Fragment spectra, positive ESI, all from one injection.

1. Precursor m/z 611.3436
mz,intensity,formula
133.087,7,
142.037,7,C2H8NO6+
160.046,9,
168.106,6,
180.105,8,
182.058,7,
204.074,6,
225.137,5,
235.087,5,C15H11N2O+
238.949,5,
240.115,6,C14H14N3O+
251.085,7,
284.139,7,C16H18N3O2+
289.151,7,C11H21N4O5+
301.153,33,
302.162,6,C14H24NO6+
303.173,6,
329.146,12,C13H21N4O6+
331.162,8,C13H23N4O6+
343.165,42,
344.173,50,
344.238,6,
345.176,20,
430.334,6,C27H44NO3+
438.199,5,C24H28N3O5+
467.247,9,
468.248,100,C26H34N3O5+
469.254,49,
470.257,10,
486.264,6,
590.314,5,
590.808,6,
593.333,61,C33H45N4O6+ loss of H2O
594.335,28,
595.338,5,
611.335,6,
What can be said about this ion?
Ion C33H47N4O7+, likely [M+H]+ of C33H46N4O7; structure open. Class: Tetrapyrroles and derivatives. Estimated probability 0.95. It comes off at 5.2 min.
Chance of each structure for C33H46N4O7 [M+H]+: 0.06 CCC1C(C=C2NC(Cc3[nH]c(CC4NC(=O)C(C(C)O)=C4C)c(C)c3CCC(=O)O)=C(CCC(=O)O)C2C)NC(=O)C1C | 0.06 CC=C1C(O)NC(Cc2[nH]c(C=c3[nH]c(=C(O)C4NC(=O)C(C)C4CC)c(C)c3CCC(=O)O)c(CCC(=O)O)c2C)C1C | 0.88 other

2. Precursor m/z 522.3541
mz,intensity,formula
98.984,6,H4O4P+
104.107,30,C5H14NO+
109.100,5,
125.001,18,C2H6O4P+
149.136,6,
153.133,5,
155.102,5,
165.093,5,C10H13O2+
174.117,5,
181.030,6,
181.951,6,
184.073,100,C5H15NO4P+
185.075,7,
187.111,5,C13H15O+
210.037,5,
218.104,6,
239.115,5,
245.151,7,
247.113,5,
247.205,5,C17H27O+
259.115,6,
261.151,5,C16H21O3+
265.251,5,C18H33O+
270.167,6,
309.214,7,
332.076,5,
339.291,11,C21H39O3+
345.215,9,
408.224,5,
458.121,6,
469.347,5,
504.339,8,
505.345,6,
519.329,6,
520.437,9,
522.347,16,
What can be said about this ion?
Level 3: LPC 18:1 | C26H52NO7P | [M+H]+. The chain is known only by its carbons and double bonds. It comes off at 9.4 min.

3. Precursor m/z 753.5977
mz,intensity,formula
109.102,5,C8H13+
121.100,3,
135.117,9,C10H15+
137.132,5,C10H17+
149.132,15,C11H17+
150.135,4,
151.147,4,
163.148,12,C12H19+
167.108,4,
169.121,6,C10H17O2+
177.163,10,C13H21+
181.120,8,
189.163,3,
191.177,5,
195.136,15,
203.178,5,C15H23+
205.157,4,
205.192,4,
209.154,12,C13H21O2+
217.193,6,
219.173,4,
223.167,6,
231.209,3,
235.167,4,
237.185,4,C15H25O2+
245.224,5,C18H29+
249.182,10,
263.197,8,
277.215,4,C18H29O2+
323.270,17,
324.275,4,
341.281,18,C24H37O+
342.284,6,
359.292,100,C24H39O2+
360.295,34,
361.297,3,
Identity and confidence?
The ion is C48H81O6+. Class: Steroids and steroid derivatives. Estimated probability 1.00. It comes off at 10.0 min.

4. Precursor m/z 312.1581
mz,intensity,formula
52.051,3,
58.072,3,
100.910,3,
103.055,14,C8H7+
110.059,3,
110.977,3,
112.075,6,C6H10NO+
115.055,15,C9H7+
119.051,3,
128.061,4,
131.049,25,C9H7O+
135.045,3,
138.093,5,C8H12NO+
141.070,100,C11H9+
142.074,8,
144.987,3,
149.020,3,
159.043,5,C10H7O2+
160.049,3,
161.059,4,
164.107,8,C10H14NO+
168.056,3,
168.090,3,
168.998,3,
169.064,95,C12H9O+
170.073,14,
185.059,6,C12H9O2+
197.058,27,C13H9O2+
198.062,7,
199.074,23,C13H11O2+
208.071,3,
212.058,3,
225.044,4,
227.068,45,C14H11O3+ loss of C5H11N
228.071,10,
310.333,3,
Annotation?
The ion is C19H22NO3+. Class: Benzodioxoles. Estimated probability 1.00. It comes off at 8.6 min.

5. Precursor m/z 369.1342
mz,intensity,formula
117.035,21,C8H5O+
123.080,3,
135.118,3,
136.052,12,
137.060,12,C8H9O2+
145.029,67,C9H5O2+
146.034,8,
148.050,3,
149.061,7,C9H9O2+
151.040,3,C8H7O3+
151.076,9,C9H11O2+
161.061,22,C10H9O2+
161.138,3,
162.033,5,
162.063,4,
175.077,17,C11H11O2+
177.055,100,C10H9O3+
177.097,3,
178.057,14,
179.063,3,
183.090,3,
219.065,7,C12H11O4+
221.059,9,C15H9O2+
222.067,4,
225.092,13,C15H13O2+
238.062,3,
245.080,3,C14H13O4+
253.087,28,C16H13O3+
254.091,10,
259.093,5,
269.111,3,
270.092,6,
285.111,25,C17H17O4+ loss of C4H4O2
286.119,9,
319.096,3,
369.134,3,C21H21O6+ precursor
Which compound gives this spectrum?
Tentative: curcumin (C21H20O6, [M+H]+), COc1cc(C=CC(=O)CC(=O)C=Cc2ccc(O)c(OC)c2)ccc1O, or a close isomer. Alternative with the same formula: COc1cc(C=CC(=O)C=C(O)C=Cc2ccc(O)c(OC)c2)ccc1O. (Phenylpropanoids and polyketides > Diarylheptanoids). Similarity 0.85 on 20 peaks. It comes off at 8.5 min.

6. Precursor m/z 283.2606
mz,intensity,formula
91.054,13,C7H7+
93.069,16,C7H9+
95.086,37,C7H11+
97.066,28,C6H9O+
97.101,21,C7H13+
107.085,95,C8H11+
108.087,16,
109.101,34,C8H13+
110.105,10,
111.079,37,C7H11O+
111.117,20,C8H15+
121.101,84,C9H13+
123.118,10,C9H15+
125.095,14,C8H13O+
135.118,100,C10H15+
136.119,16,
137.132,14,C10H17+
139.110,26,
149.132,61,C11H17+
150.135,16,
153.125,42,
154.129,10,
161.134,9,
163.146,63,
164.147,13,
165.160,13,
167.140,20,
177.163,32,
181.158,20,C12H21O+
191.179,23,
195.171,14,
205.196,10,C15H25+ loss of C3H10O2
209.187,12,
247.239,33,
248.245,9,
265.247,13,
Identity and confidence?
The ion is C18H35O2+. Another ion of the same compound would help confirm this. Estimated probability 0.98. It comes off at 10.3 min.

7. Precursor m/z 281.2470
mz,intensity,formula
91.054,23,C7H7+
93.068,18,
95.087,72,C7H11+
96.091,24,
97.102,46,C7H13+
105.071,40,C8H9+
106.074,17,
107.086,46,C8H11+
109.103,100,C8H13+
111.120,34,
119.088,49,C9H11+
121.105,34,
122.103,18,
123.118,39,C9H15+
125.098,14,C8H13O+
131.085,16,C10H11+
133.102,61,C10H13+
135.117,37,C10H15+
137.093,18,
137.133,32,C10H17+
147.118,81,C11H15+
148.121,46,
149.023,86,
149.133,34,C11H17+
150.028,24,
153.125,21,
161.132,17,
163.150,40,C12H19+
165.132,15,
175.147,72,
189.166,31,
190.175,17,
241.161,17,
245.225,41,C18H29+ loss of 2 H2O
246.229,36,
263.238,17,C18H31O+ loss of H2O
What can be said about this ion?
The ion is C18H33O2+. Estimated probability 1.00. It comes off at 11.9 min.

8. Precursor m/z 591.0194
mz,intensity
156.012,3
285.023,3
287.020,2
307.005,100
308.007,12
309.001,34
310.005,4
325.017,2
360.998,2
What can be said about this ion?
The ion is C20H18Cl2N8NaO4S2+. Class: Benzene and substituted derivatives. Estimated probability 0.97. It comes off at 3.6 min.

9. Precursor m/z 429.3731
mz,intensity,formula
119.088,3,
131.086,4,
135.081,6,C9H11O+
136.088,4,
137.098,6,C9H13O+
138.099,3,
139.074,3,
149.097,7,C10H13O+
151.075,3,
159.118,4,
163.113,13,C11H15O+
164.085,11,
164.113,4,
165.091,100,C10H13O2+
166.096,7,
175.075,3,
175.112,4,C12H15O+
177.091,20,C11H13O2+
178.094,3,
187.112,5,C13H15O+
189.126,3,
191.108,10,C12H15O2+
192.111,3,
201.127,8,C14H17O+
203.145,3,
205.121,16,C13H17O2+
206.129,3,
215.142,3,
219.138,6,C14H19O2+
220.139,3,
233.153,5,C15H21O2+
247.168,3,
261.188,3,
289.215,3,
359.297,3,
429.372,6,C29H49O2+ precursor
Which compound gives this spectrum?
Ion C29H49O2+, likely [M+H]+ of C29H48O2; structure open. Class: Prenol lipids. Estimated probability 0.73. It comes off at 14.9 min.
Chance of each structure for C29H48O2 [M+H]+: 0.30 C=C(C)CCCC(C)CCCC(C)CCCC1(C)CCc2c(C)c(O)c(C)c(C)c2O1 | 0.03 C=C(C)C(CCC(C)CCCC(C)C)CCC1(C)CCc2c(C)c(O)c(C)c(C)c2O1 | 0.67 other

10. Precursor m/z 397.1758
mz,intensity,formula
117.071,6,C9H9+
118.066,21,C8H8N+
119.069,3,
130.066,4,C9H8N+
131.074,8,
132.080,3,
144.081,10,C10H10N+
146.097,8,C10H12N+
162.090,5,C10H12NO+
164.071,17,C9H10NO2+
190.086,100,C11H12NO2+
191.090,8,
235.107,4,C12H15N2O3+
351.170,96,C21H23N2O3+ loss of CH2O2
352.173,19,
353.174,4,
397.174,8,C22H25N2O5+ precursor
Which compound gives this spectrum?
C22H24N2O5, [M+H]+: Benazeprilat or an isomer (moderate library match). O=C(O)CN1C(=O)C(NC(CCc2ccccc2)C(=O)O)CCc2ccccc21. Class: Organic acids and derivatives > Carboxylic acids and derivatives. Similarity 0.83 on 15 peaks. It comes off at 4.4 min.

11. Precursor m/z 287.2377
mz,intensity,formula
91.057,16,
107.087,26,C8H11+
109.104,22,
119.088,15,
121.100,41,C9H13+
131.085,18,C10H11+
133.102,16,C10H13+
135.081,20,C9H11O+
135.117,25,C10H15+
137.135,17,C10H17+
142.075,18,
143.088,16,C11H11+
145.103,24,C11H13+
147.084,24,
147.119,16,
157.100,15,C12H13+
159.119,24,C12H15+
161.096,26,C11H13O+
161.135,20,C12H17+
165.131,21,
171.117,14,C13H15+
175.149,13,C13H19+
185.128,14,
187.103,15,
189.167,17,
214.168,18,
217.158,15,C15H21O+ loss of C5H10
218.157,15,
227.177,17,C17H23+ loss of C3H8O
231.177,16,C16H23O+ loss of C4H8
233.900,19,
235.891,18,
245.188,13,C17H25O+ loss of C3H6
269.221,13,
285.222,36,
287.236,100,C20H31O+ precursor
Which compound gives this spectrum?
The ion is C20H31O+. Estimated probability 0.91. It comes off at 11.9 min.
Chance of each structure: 0.38 Agatholal, C=C1CCC2C(C)(C=O)CCCC2(C)C1CCC(C)=CCO as [M+H-H2O]+ | 0.07 Dextropimarinal, C=CC1(C)C=C2CCC3C(C)(C=O)CCCC3(C)C2CC1 as [M+H]+ | 0.05 Neoabietal, CC(C)=C1C=C2CCC3C(C)(C=O)CCCC3(C)C2CC1 as [M+H]+ | 0.50 other

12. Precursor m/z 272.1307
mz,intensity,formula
62.985,3,
70.988,3,
89.046,3,
97.997,3,
106.087,3,
108.082,4,
110.980,3,
115.056,37,C9H7+
116.060,4,
117.033,4,
117.072,5,C9H9+
134.972,3,
135.046,63,C8H7O2+
136.051,9,
136.077,6,C8H10NO+
136.977,4,
137.085,7,
143.051,40,C10H7O+
144.053,6,
145.074,3,
146.046,3,
149.064,3,
159.045,14,C10H7O2+
160.050,5,
171.046,26,C11H7O2+
172.049,7,
173.060,16,C11H9O2+ (*C=CC=Cc1ccc2c(c1)OCO2)
175.109,3,
176.995,3,
197.107,3,
201.056,100,C12H9O3+ (*C(=O)C=CC=Cc1ccc2c(c1)OCO2)
201.107,5,
202.060,22,
203.066,5,
207.097,3,
272.129,18,C16H18NO3+ precursor
Which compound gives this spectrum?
Level 2: Piperyline | C16H17NO3 | [M+H]+ | C(=CC=CC(=O)N1CCCC1)c1ccc2c(c1)OCO2 Isomers are not excluded. Class: Organoheterocyclic compounds / Benzodioxoles. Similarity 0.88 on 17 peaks. It comes off at 6.9 min.

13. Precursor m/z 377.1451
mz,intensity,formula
132.085,3,
145.077,3,C9H9N2+
159.085,3,
172.088,25,C10H10N3+
173.091,5,
175.082,2,
190.092,4,
197.093,4,C9H13N2O3+
198.066,7,C11H8N3O+
198.100,3,
200.082,11,C11H10N3O+
201.116,2,
214.094,4,
216.076,12,C11H10N3O2+
218.089,2,
226.062,4,C12H8N3O2+
243.088,100,
244.090,17,
245.092,3,
335.175,3,
355.183,2,
359.135,8,
377.145,42,C17H21N4O6+ precursor
What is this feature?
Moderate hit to Riboflavin, Cc1cc2nc3c(=O)[nH]c(=O)nc-3n(CC(O)C(O)C(O)CO)c2cc1C; C17H20N4O6 as [M+H]+. The formula is firmer than the structure. Belongs to Organoheterocyclic compounds > Pteridines and derivatives. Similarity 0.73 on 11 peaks. It comes off at 3.2 min.

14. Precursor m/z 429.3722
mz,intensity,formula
84.926,8,
105.004,10,
121.102,8,C9H13+
123.086,8,
123.141,9,
135.078,8,
137.093,10,
139.074,11,C8H11O2+
145.096,13,
149.097,25,C10H13O+
159.078,9,
161.134,10,C12H17+
163.115,38,
164.113,19,
165.091,100,C10H13O2+
165.123,9,
165.170,9,
166.096,10,
167.073,11,
175.114,9,
176.132,8,
177.092,30,C11H13O2+
177.128,15,C12H17O+
178.092,12,
178.143,8,
186.104,9,
191.107,13,C12H15O2+
192.110,13,
201.125,13,
204.122,10,
205.125,27,C13H17O2+
219.140,17,C14H19O2+
220.140,9,
261.184,8,C17H25O2+
312.253,10,
429.370,24,C29H49O2+ precursor
Annotation?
The ion is C29H49O2+. Estimated probability 0.93. It comes off at 14.5 min.

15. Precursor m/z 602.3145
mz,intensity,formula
127.047,17,
129.075,16,
145.059,17,
152.112,20,
169.139,24,
173.056,31,
187.070,25,
196.145,46,C10H18N3O+
197.128,70,C10H17N2O2+
198.087,29,C8H12N3O3+
198.132,15,
214.154,100,
215.155,37,
216.096,16,
225.120,43,C6H17N4O5+
226.133,17,C14H16N3+
242.153,28,
243.148,18,
244.092,39,
255.153,23,C9H23N2O6+
281.166,17,C18H21N2O+
282.145,19,
286.134,19,
297.146,21,
297.169,17,
351.163,34,
396.187,69,
397.169,49,
398.171,29,C16H24N5O7+
467.221,24,C20H31N6O7+
485.240,29,
566.285,24,
567.276,16,C25H39N6O9+ loss of H2O + NH3
584.297,28,
585.287,19,C25H41N6O10+ loss of NH3
602.317,19,C25H44N7O10+ precursor
What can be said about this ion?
Ion C25H44N7O10+, likely [M+H]+ of C25H43N7O10; structure open. Class: Carboxylic acids and derivatives. Estimated probability 0.94. It comes off at 3.0 min.

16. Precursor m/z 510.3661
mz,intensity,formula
95.084,16,C7H11+
105.071,25,C8H9+
107.085,13,C8H11+
109.102,20,C8H13+
119.086,14,C9H11+
121.102,22,C9H13+
123.121,19,
133.102,22,C10H13+
135.117,33,C10H15+
142.026,100,C2H9NO4P+
147.116,78,C11H15+
149.130,13,
157.103,11,
159.121,15,
161.131,80,C12H17+
162.130,13,
165.163,14,C12H21+
175.147,25,C13H19+
177.161,17,
187.152,14,
189.162,15,
201.161,29,
215.178,27,C16H23+
219.209,19,C16H27+
229.036,15,
229.189,20,
233.990,11,
243.210,20,C18H27+
247.241,19,C18H31+
257.226,18,C19H29+
259.240,21,
273.250,13,
287.267,27,
341.298,17,
369.350,94,C27H45+
370.347,29,
What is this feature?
[M+H]+ of C29H52NO4P; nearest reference CC(C)CCCC(C)C1CCC2C3CC=C4CC(OP(=O)(O)OCCN)CCC4(C)C3CCC12C, or a close isomer. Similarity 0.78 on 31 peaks. It comes off at 11.0 min.

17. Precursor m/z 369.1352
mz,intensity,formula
117.034,16,C8H5O+
136.052,5,
137.060,6,C8H9O2+
145.029,63,C9H5O2+
146.034,8,
149.061,7,C9H9O2+
151.040,2,C8H7O3+
151.076,9,C9H11O2+
161.060,18,C10H9O2+
175.076,2,C11H11O2+
177.056,100,C10H9O3+
178.058,9,
193.066,2,C14H9O+
203.071,2,C12H11O3+
219.066,5,C12H11O4+
221.059,4,C15H9O2+
225.092,10,C15H13O2+
253.086,22,C16H13O3+
254.091,5,
285.112,16,C17H17O4+ loss of C4H4O2
286.117,3,
What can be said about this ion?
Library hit: curcumin; C21H20O6; [M+H]+; c1(OC)cc(C=CC(=O)CC(=O)C=Cc2ccc(O)c(OC)c2)ccc1O. The isomer COc1cc(C=CC(=O)C=C(O)C=Cc2ccc(O)c(OC)c2)ccc1O fits about as well. (Diarylheptanoids). It comes off at 7.9 min.

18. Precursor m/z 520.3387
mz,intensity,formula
99.067,3,
102.070,3,
104.108,24,C5H14NO+
124.999,5,C2H6O4P+
133.087,6,
143.064,3,
144.080,3,
147.077,3,
152.895,3,
155.093,3,
165.112,3,
177.108,4,
177.173,3,
181.028,3,
183.828,3,
184.073,100,C5H15NO4P+
185.077,8,
186.080,5,
196.086,3,
258.110,7,
281.287,3,
293.100,3,
304.260,3,
349.239,3,
360.697,3,
369.180,3,
383.169,3,
408.039,3,
427.680,3,
437.265,3,
502.333,11,C26H49NO6P+ loss of H2O
505.297,3,
517.336,3,
517.375,3,
518.380,4,
520.339,12,C26H51NO7P+ precursor
What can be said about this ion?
[M+H]+ of LPC 18:2, C26H50NO7P (rule-based lipid annotation). Double-bond position and branching are not determined. It comes off at 8.8 min.

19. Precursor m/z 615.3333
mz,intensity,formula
141.106,13,
156.102,12,C8H14NO2+
157.096,52,
158.099,17,
167.082,36,C8H11N2O2+
173.127,17,
183.111,25,
184.983,12,
185.092,65,C8H13N2O3+
201.123,56,C9H17N2O3+
203.139,23,C9H19N2O3+
204.140,11,
205.145,15,
213.125,13,C10H17N2O3+
215.131,11,
229.123,26,C15H17O2+
229.161,13,C16H21O+
251.206,13,C10H27N4O3+
252.167,15,C8H22N5O4+
259.176,12,C11H23N4O3+
270.185,14,C18H24NO+
280.165,47,
290.173,15,
298.173,34,C9H24N5O6+
326.166,21,
343.209,14,
355.109,16,C10H19N4O10+
373.682,11,
384.697,12,
386.165,12,
387.223,100,
388.229,23,
395.194,19,
395.236,13,
471.272,13,
526.296,13,
Which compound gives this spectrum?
Ion C27H47N6O10+, likely [M+H]+ of C27H46N6O10; structure open. Class: Polypeptides. Estimated probability 0.93. It comes off at 4.0 min.

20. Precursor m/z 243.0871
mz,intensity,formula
70.068,6,
103.055,6,C8H7+
116.052,6,
118.066,4,C8H8N+
119.068,8,
121.039,5,
121.105,4,
123.044,4,
126.045,4,
130.065,14,C9H8N+
139.028,5,
143.058,9,
145.076,42,C9H9N2+ loss of C3H2N2O2
157.066,16,
158.079,4,
159.169,4,
170.072,46,C10H8N3+ loss of C2H3NO2
171.077,6,
172.087,100,C10H10N3+ loss of C2HNO2
173.089,13,
182.067,7,
198.067,91,C11H8N3O+ loss of CH3NO
198.099,6,
199.071,16,
199.100,5,C11H11N4+ loss of CO2
199.985,4,
200.081,11,C11H10N3O+ loss of HNCO
202.099,4,
216.077,73,C11H10N3O2+ loss of HCN
217.079,12,
225.076,7,
226.967,4,
227.090,4,
227.129,4,
236.058,4,
243.088,54,C12H11N4O2+ precursor
Identity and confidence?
Level 2: lumichrome | C12H10N4O2 | [M+H]+ | Cc1cc2nc3[nH]c(=O)[nH]c(=O)c3nc2cc1C. Class: Organoheterocyclic compounds / Pteridines and derivatives. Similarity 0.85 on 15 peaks. It comes off at 4.3 min.

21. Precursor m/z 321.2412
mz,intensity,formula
105.067,10,
107.088,8,
109.066,12,C7H9O+
109.102,17,C8H13+
119.084,13,C9H11+
121.104,10,
122.102,8,
123.083,25,
123.117,11,C9H15+
133.064,6,C9H9O+
133.100,13,C10H13+
135.081,50,C9H11O+
135.116,13,C10H15+
136.086,20,
137.096,23,C9H13O+
147.121,20,
149.096,19,C10H13O+
149.133,13,C11H17+
151.111,100,C10H15O+
152.115,22,
159.078,8,
165.129,8,C11H17O+
175.150,8,C13H19+
177.127,12,C12H17O+
179.144,10,C12H19O+
181.131,7,
187.149,11,C14H19+
201.163,7,C15H21+
234.807,7,
257.232,7,
261.220,10,C18H29O+ loss of C2H4O2
275.240,15,C19H31O+ loss of CH2O2
276.239,6,
279.180,6,
303.234,17,C20H31O2+ loss of H2O
321.242,83,C20H33O3+ precursor
What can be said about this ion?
The ion is C20H33O3+. Estimated probability 1.00. It comes off at 9.5 min.

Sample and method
Organism: Homo sapiens
Instrument: maXis
Study design: MS/MS data were collected from human stool samples in a time course study.
Method: maXis instrument, MS/MS
Material: stool
Title: Human Stool Study from Human Stool
